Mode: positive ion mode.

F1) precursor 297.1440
61.0400 <999>;
140.0703 <689> <C7H10NO2+>;
192.0652 <394> <C10H10NO3+>;
88.0393 <357> <C3H6NO2+>;
220.0604 <331> <C11H10NO4+ (C3H11NO lost)>;
130.0499 <215> <C5H8NO3+>;
158.0447 <215> <C6H8NO4+>;
166.0499 <176> <C8H8NO3+>;
238.0714 <161> <C11H12NO5+ (C3H9N lost)>;
297.1419 <106> <precursor>;
70.0290 <85> <C3H4NO+>;
136.0616 <71>;
114.0662 <69>;
125.0472 <65>;
136.0754 <63> <C8H10NO+>;
196.0602 <55> <C9H10NO4+>;
85.0284 <53> <C4H5O2+>;
135.0077 <49>;
98.9865 <31>;
177.0413 <29>;
251.0329 <25>;
60.0448 <25>;
105.0334 <24>;
84.0809 <24>;
126.0219 <24>;
110.0712 <23>;
279.1331 <23>;
153.0911 <22>;
193.0682 <22>
-> Tentative composition C14H21N2O5+. Another ion of the same compound would help confirm this. RT 2.0 min.

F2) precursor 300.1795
300.1795 <999> <precursor>;
85.0284 <828> <C4H5O2+>;
97.0647 <490> <C6H9O+>;
69.0701 <358> <C5H9+>;
93.0698 <206> <C7H9+>;
139.0751 <184> <C8H11O2+>;
223.0962 <181> <C12H15O4+ (C3H11NO lost)>;
60.0812 <181> <C3H10N+>;
79.0543 <98> <C6H7+>;
232.1178 <84> <C10H18NO5+ (C5H8 lost)>;
121.0646 <61> <C8H9O+>;
241.1068 <56> <C12H17O5+ (C3H9N lost)>;
144.1015 <56> <C7H14NO2+>;
173.0444 <37> <C7H9O5+>;
86.0965 <30>;
95.0491 <26>;
111.0802 <25>;
61.0400 <23>;
145.0495 <21>;
130.0498 <21>;
86.0318 <21>;
98.0680 <19>
-> [M+H]+ of CAR 8:2;O, C15H25NO5 (rule-based lipid annotation). RT 2.0 min.

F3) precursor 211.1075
211.1076 <999> <precursor>;
70.0654 <263> <C4H8N+>;
86.0600 <126> <C4H8NO+>;
114.0549 <79> <C5H8NO2+ (C5H7NO lost)>;
98.0600 <49> <C5H8NO+>;
168.9461 <41>;
165.1022 <18> <C9H13N2O+ (CH2O2 lost)>;
150.9356 <16>;
164.0819 <12>;
193.0976 <11> <C10H13N2O2+ (H2O lost)>;
151.0389 <11> <C8H7O3+ (C2H8N2 lost)>;
133.1012 <10>;
194.0941 <10>;
111.0440 <10>;
166.0860 <9>;
147.1171 <9>;
68.0497 <8>;
167.1178 <7>;
69.0701 <7>;
119.0854 <6>;
147.0917 <6>;
95.0491 <6>
-> The ion is C10H15N2O3+. RT 2.0 min.

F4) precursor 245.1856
84.0808 <999> <C5H10N+>;
157.0760 <685>;
86.0964 <483> <C5H12N+>;
182.1538 <440> <C11H20NO+ (CH5NO2 lost)>;
158.0603 <299>;
245.1857 <209> <precursor>;
163.0024 <207>;
199.0864 <182>;
85.0284 <178> <C4H5O2+>;
61.0400 <175>;
175.0866 <159>;
130.0861 <140> <C6H12NO2+>;
130.0498 <135> <C5H8NO3+>;
130.0648 <108> <C9H8N+>;
70.0654 <94> <C4H8N+>;
203.0813 <77>;
144.9916 <63>;
147.1124 <62> <C6H15N2O2+ (C6H10O lost)>;
158.0787 <55>;
84.9597 <49>;
71.0857 <47> <C5H11+>;
129.0655 <42> <C5H9N2O2+>;
167.1064 <40>;
198.1122 <38>;
85.0841 <37>;
99.0804 <37>;
183.1572 <36>;
199.1800 <36>;
84.0445 <34>;
81.0700 <32>;
147.0764 <30>;
228.1235 <28>;
129.1022 <27>;
181.0135 <26>;
107.0853 <26>;
217.0977 <25>
-> Likely formula C12H24N2O3 ([M+H]+, ion C12H25N2O3+). RT 2.0 min.

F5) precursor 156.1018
86.0964 <999> <C5H12N+ (C3H2O2 lost)>;
114.0661 <488>;
128.1068 <203> <C7H14NO+ (CO lost)>;
130.0651 <147>;
110.0712 <85>;
69.0701 <78> <C5H9+ (C3H5NO2 lost)>;
156.1017 <68> <precursor>;
113.9638 <31>;
81.0700 <31>;
87.0996 <28>;
128.0704 <27>;
70.0653 <23>;
110.0601 <22>;
111.0439 <21>;
131.9743 <20>
-> The ion is C8H14NO2+. RT 2.1 min.
Structure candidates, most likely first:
- 0.12 N-Acetyl-allo-isoleucine, CCC(C)C(NC(C)=O)C(=O)O as [M+H-H2O]+
- 0.07 4-butyl-2-methyl-4H-1,3-oxazol-5-one, CCCCC1N=C(C)OC1=O as [M+H]+
- 0.06 N-acetyl-l-leucine, CC(=O)NC(CC(C)C)C(=O)O as [M+H-H2O]+
- 0.05 4-[(2S)-butan-2-yl]-2-methyl-4H-1,3-oxazol-5-one, CCC(C)C1N=C(C)OC1=O as [M+H]+
- 0.04 2-methyl-4-(2-methylpropyl)-4H-1,3-oxazol-5-one, CC1=NC(CC(C)C)C(=O)O1 as [M+H]+
- 0.66 none of these

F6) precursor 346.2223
346.2224 <999> <precursor>;
85.0284 <769> <C4H5O2+>;
201.1231 <468>;
86.0964 <359> <C5H12N+>;
107.0854 <252> <C8H11+>;
149.0960 <234> <C10H13O+>;
121.1010 <204> <C9H13+>;
60.0812 <195> <C3H10N+>;
262.9892 <182>;
169.0854 <163> <C9H13O3+>;
199.0277 <162>;
167.1066 <133> <C10H15O2+>;
305.0109 <103>;
72.0810 <95> <C4H10N+>;
79.0542 <94> <C6H7+>;
93.0699 <91> <C7H9+>;
303.1400 <89>;
97.0648 <86> <C6H9O+>;
57.0340 <74> <C3H5O+>;
71.0494 <70> <C4H7O+>;
181.0169 <69>;
187.1074 <63>;
116.0703 <60> <C5H10NO2+>;
229.1178 <59>;
170.0888 <54>;
144.1018 <53> <C7H14NO2+>;
323.0210 <53>;
128.1067 <53> <C7H14NO+>;
241.0486 <53>;
105.0697 <49> <C8H9+>;
155.1176 <49>;
244.9785 <48>;
81.0699 <46> <C6H9+>;
139.1116 <37> <C9H15O+>;
202.1264 <37>;
95.0490 <35> <C6H7O+>
-> CAR 10:1;O2, C17H31NO6, [M+H]+; acylcarnitine by its class-specific fragments. Only the carbons, unsaturation and extra oxygens of the chain are known. RT 2.1 min.

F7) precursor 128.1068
86.0964 <999> <C5H12N+ (C2H2O lost)>;
69.0701 <189> <C5H9+ (C2H5NO lost)>;
82.0651 <168> <C5H8N+ (C2H6O lost)>;
128.1068 <141> <precursor>;
110.0599 <75>;
100.0756 <56> <C5H10NO+ (C2H4 lost)>;
86.0600 <54> <C4H8NO+ (C3H6 lost)>;
87.0996 <34>;
83.0491 <33>;
84.0807 <31>;
60.0448 <30>;
55.0546 <29>;
109.0283 <28>;
83.0603 <27>;
81.0336 <23>;
111.0439 <22>
-> The ion is C7H14NO+. RT 2.1 min.
Structure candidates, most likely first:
- 0.24 3-Amino-5-methylhexanoic acid, CC(C)CC(N)CC(=O)O as [M+H-H2O]+
- 0.05 4-butylazetidin-2-one, CCCCC1CC(=O)N1 as [M+H]+
- 0.04 3-Amino-4-methylhexanoic acid, CCC(C)C(N)CC(=O)O as [M+H-H2O]+
- 0.03 4-(2-methylpropyl)azetidin-2-one, CC(C)CC1CC(=O)N1 as [M+H]+
- 0.64 none of these

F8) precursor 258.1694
85.0284 <999> <C4H5O2+>;
258.1694 <340> <precursor>;
199.0963 <254> <C10H15O4+ (C3H9N lost)>;
97.0647 <142> <C6H9O+>;
60.0812 <58> <C3H10N+>;
115.0753 <48> <C6H11O2+>;
55.0182 <29>;
144.1018 <25>;
86.0318 <22>
-> CAR 6:1, C13H23NO4, [M+H]+; acylcarnitine by its class-specific fragments. RT 2.1 min.

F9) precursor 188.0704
142.0650 <999> <C10H8N+ (CH2O2 lost)>;
188.0706 <645> <precursor>;
170.0599 <633> <C11H8NO+ (H2O lost)>;
170.1171 <178>;
114.0547 <163>;
142.1224 <147>;
147.0248 <117>;
146.0600 <107> <C9H8NO+ (C2H2O lost)>;
160.0758 <96> <C10H10NO+ (CO lost)>;
128.0704 <90>;
146.0811 <88>;
123.0799 <82>;
145.1013 <80>;
117.0698 <76> <C9H9+ (C2HNO2 lost)>;
86.0601 <66>;
143.0855 <66>;
142.0862 <63>;
81.0335 <59> <C5H5O+>;
129.0546 <58>;
143.0685 <53>;
81.0699 <53>;
170.0814 <52>;
100.0754 <51>;
115.0541 <51> <C9H7+ (C2H3NO2 lost)>;
95.0490 <50> <C6H7O+ (C5H3NO lost)>;
109.1010 <49>;
61.0400 <46>;
114.0910 <45>;
128.1065 <44>;
84.0443 <44> <C4H6NO+>;
83.0493 <43> <C5H7O+>;
171.0803 <43>;
98.0598 <40>;
86.0965 <40>;
161.0961 <39>;
165.0355 <39>
-> The ion is C11H10NO2+. RT 2.1 min.

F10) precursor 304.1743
85.0284 <999> <C4H5O2+>;
304.1747 <364> <precursor>;
203.0548 <161> <C8H11O6+>;
60.0811 <130> <C3H10N+>;
285.1225 <103>;
227.1277 <95> <C12H19O4+ (C2H7NO2 lost)>;
97.1011 <93> <C7H13+>;
195.0915 <83>;
103.0388 <53> <C4H7O3+>;
101.0232 <50> <C4H5O3+>;
125.0959 <48> <C8H13O+>;
286.1259 <43>;
144.1016 <38>;
197.0808 <37>;
143.1065 <35>;
196.0947 <30>;
86.0317 <30>;
121.0283 <26>;
172.0423 <24>;
86.0964 <24>;
119.0338 <23>;
185.0444 <20>
-> [M+H]+ of CAR 7:1;O2, C14H25NO6 (rule-based lipid annotation). RT 2.1 min.

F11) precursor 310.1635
85.0284 <999> <C4H5O2+>;
310.1642 <431> <precursor>;
149.0597 <288> <C9H9O2+>;
60.0811 <125> <C3H10N+>;
251.0909 <75> <C13H15O5+ (C3H9N lost)>;
121.0647 <65> <C8H9O+>;
99.0440 <63> <C5H7O2+>;
144.1015 <38>;
130.0497 <26>;
198.0375 <24>;
86.0318 <20>
-> The ion is C16H24NO5+. RT 2.1 min.

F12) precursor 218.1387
86.0964 <999> <C5H12N+>;
172.1330 <483> <C9H18NO2+ (CH2O2 lost)>;
188.0704 <481>;
132.1017 <328> <C6H14NO2+ (C4H6O2 lost)>;
170.0599 <198>;
135.0804 <179> <C9H11O+ (CH9NO3 lost)>;
163.0753 <170>;
189.0739 <125>;
87.0441 <104> <C4H7O2+>;
200.0732 <103>;
93.0699 <98> <C7H9+>;
69.0701 <77> <C5H9+>;
117.0699 <75> <C9H9+>;
200.1277 <71> <C10H18NO3+ (H2O lost)>;
176.0706 <70>;
61.0400 <65>;
177.9672 <65>;
199.0967 <64>;
158.0629 <58>;
171.0636 <53>;
121.0649 <46> <C8H9O+ (C2H11NO3 lost)>;
130.0858 <45> <C6H12NO2+ (C4H8O2 lost)>;
154.1222 <45> <C9H16NO+ (CH2O2 + H2O lost)>;
142.0654 <44>;
91.0542 <42> <C7H7+>;
181.0856 <40>;
172.0762 <39>;
144.0809 <36>;
136.0838 <35>;
79.0543 <35>;
165.0909 <35>;
85.0284 <34>;
107.0853 <34>;
164.0786 <32>;
107.0491 <31>;
218.1363 <31> <precursor>
-> The ion is C10H20NO4+. RT 2.1 min.

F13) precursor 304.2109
85.0284 <999> <C4H5O2+>;
304.2113 <400> <precursor>;
227.1277 <180> <C12H19O4+ (C3H11NO lost)>;
97.1011 <138> <C7H13+>;
60.0811 <115> <C3H10N+>;
125.0960 <90> <C8H13O+>;
132.1018 <87> <C6H14NO2+>;
86.0964 <86> <C5H12N+>;
197.1283 <85>;
203.0547 <79>;
243.1336 <63>;
285.1225 <57>;
84.0444 <53> <C4H6NO+>;
197.0806 <52>;
143.1063 <48> <C8H15O2+>;
144.1017 <38>;
103.0388 <32>;
121.0283 <28>;
86.0317 <25>;
55.0546 <24>;
101.0234 <23>;
286.1272 <22>;
195.0911 <21>
-> CAR 8:0;O, C15H29NO5, [M+H]+; acylcarnitine by its class-specific fragments. RT 2.1 min.

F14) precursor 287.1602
99.0804 <999> <C6H11O+>;
130.0498 <643> <C5H8NO3+>;
81.0700 <607> <C6H9+>;
158.1175 <526> <C8H16NO2+>;
141.0908 <465> <C8H13O2+>;
147.0763 <453> <C5H11N2O3+>;
95.0854 <371> <C7H11+>;
129.0656 <369> <C5H9N2O2+>;
84.0444 <190> <C4H6NO+>;
123.0802 <182> <C8H11O+>;
287.1622 <174> <precursor>;
61.0400 <139>;
242.1383 <128> <C12H20NO4+ (CH3NO lost)>;
143.0702 <128> <C7H11O3+>;
125.0597 <124> <C7H9O2+>;
270.1322 <121>;
79.0544 <114> <C6H7+>;
161.0808 <108> <C7H13O4+>;
97.0647 <106> <C6H9O+>;
102.0547 <105> <C4H8NO2+>;
101.0706 <96> <C4H9N2O+>;
269.1512 <96>;
83.0604 <86> <C4H7N2+>;
187.1118 <82>;
215.1067 <72>;
191.1067 <68> <C12H15O2+ (CH8N2O3 lost)>;
233.1170 <64>;
145.1011 <62> <C11H13+>;
169.1009 <53>;
205.1227 <51>;
95.0491 <47> <C6H7O+>;
173.0961 <46> <C12H13O+>;
107.0490 <45> <C7H7O+>;
67.0545 <44> <C5H7+>;
101.0599 <44> <C5H9O2+>;
55.0547 <43> <C4H7+>
-> Likely formula C13H22N2O5 ([M+H]+, ion C13H23N2O5+). RT 2.1 min.

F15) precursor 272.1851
58.0656 <999> <C3H8N+>;
272.1852 <835> <precursor>;
123.1167 <315> <C9H15+>;
81.0700 <105> <C6H9+>;
140.1433 <105> <C9H18N+>;
84.0808 <77> <C5H10N+>;
115.0388 <60> <C5H7O3+>;
211.1080 <42>;
67.0545 <27>;
130.0502 <23>;
95.0854 <23>;
61.0400 <22>;
152.0316 <22>;
133.0494 <20>
-> Likely formula C14H25NO4 ([M+H]+, ion C14H26NO4+). RT 2.2 min.
Structure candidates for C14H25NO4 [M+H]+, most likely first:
- 0.25 COC(=O)CCC(=O)OC1CC(C)(C)NC(C)(C)C1
- 0.23 CC1(C)CC(OC(=O)CCCC(=O)O)CC(C)(C)N1
- 0.04 CC(CC(=O)OC1CC(C)(C)NC(C)(C)C1)C(=O)O
- 0.48 none of these

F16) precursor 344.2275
89.0596 <999> <C4H9O2+ (piece *CCOCCO)>;
133.0858 <658> <C6H13O3+ (piece *CCOCCOCCO)>;
327.2006 <247> <C14H31O8+ (NH3 lost)>;
177.1120 <144> <C8H17O4+ (piece *CCOCCOCCOCCO)>;
116.0705 <111>;
85.0284 <43> <C4H5O2+>;
201.1232 <41>;
87.0440 <28>;
283.1744 <26>;
86.0964 <24>;
107.0700 <21>;
70.0653 <21>;
239.1489 <21>;
221.1382 <20>
-> [M+NH4]+ of C14H30O8: heptaethylene glycol, OCCOCCOCCOCCOCCOCCOCCO. RT 2.2 min.
Structure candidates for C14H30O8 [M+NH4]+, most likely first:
- 0.96 heptaethylene glycol, OCCOCCOCCOCCOCCOCCOCCO
- 0.04 none of these

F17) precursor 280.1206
120.0113 <999> <C3H6NO2S+>;
85.0284 <600> <C4H5O2+>;
95.0854 <249> <C7H11+>;
244.0998 <186> <C11H18NO3S+ (2 H2O lost)>;
74.0061 <120> <C2H4NS+>;
262.1104 <115> <C11H20NO4S+ (H2O lost)>;
216.1052 <112> <C10H18NO2S+ (CH2O2 + H2O lost)>;
280.1208 <74> <precursor>;
60.0811 <73> <C3H10N+>;
263.0932 <57>;
88.0393 <52> <C3H6NO2+>;
217.0890 <51> <C10H17O3S+ (CH5NO2 lost)>;
123.0802 <50> <C8H11O+>;
89.0596 <50> <C4H9O2+>;
221.0805 <46>;
141.0910 <45> <C8H13O2+>;
132.0112 <45> <C4H6NO2S+>;
127.0574 <44> <C7H11S+>;
91.0541 <41> <C7H7+>;
245.0831 <40>;
113.0960 <37>;
199.0784 <37>;
198.0945 <34>;
170.1000 <32>;
73.0286 <30>;
206.1515 <29>;
112.1120 <29>;
93.0698 <28>;
89.0056 <28>;
113.0598 <26>;
163.0056 <25>;
171.0835 <20>
-> Likely formula C11H21NO5S ([M+H]+, ion C11H22NO5S+). Class: Carboxylic acids and derivatives. RT 2.2 min.
Structure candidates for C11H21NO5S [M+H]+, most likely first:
- 0.15 CCCCCC(O)C(SCC(N)C(=O)O)C(=O)O (in silico)
- 0.85 none of these

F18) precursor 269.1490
84.0808 <999> <C5H10N+>;
181.1333 <686> <C10H17N2O+ (C3H4O3 lost)>;
223.1441 <497> <C12H19N2O2+ (CH2O2 lost)>;
126.0912 <459> <C7H12NO+>;
114.0661 <210>;
164.1067 <151> <C10H14NO+>;
269.1483 <128> <precursor>;
227.1386 <114> <C11H19N2O3+ (C2H2O lost)>;
251.1397 <105> <C13H19N2O3+ (H2O lost)>;
61.0400 <76>;
163.1226 <68> <C10H15N2+>;
98.0599 <50> <C5H8NO+>;
164.0710 <45> <C9H10NO2+>;
233.1174 <34>;
205.1334 <34>;
187.1114 <34>;
85.0283 <33>;
182.1366 <31>;
85.0841 <28>;
145.1010 <26>;
131.0854 <24>;
95.0853 <24>;
202.0746 <24>;
81.0697 <22>
-> The ion is C13H21N2O4+. Class: Carboxylic acids and derivatives. RT 2.2 min.

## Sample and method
Organism: Homo sapiens
MS platform: Q Exactive
Preparation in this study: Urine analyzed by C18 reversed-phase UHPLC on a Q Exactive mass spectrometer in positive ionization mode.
Material: urine
Method: C18 RP-UHPLC positive mode, Q Exactive
Clinical group: type 1 diabetes
Study: SEED Grants - - Urine
Keywords: GNPS, Urine, SEED Grants, Metabolomics
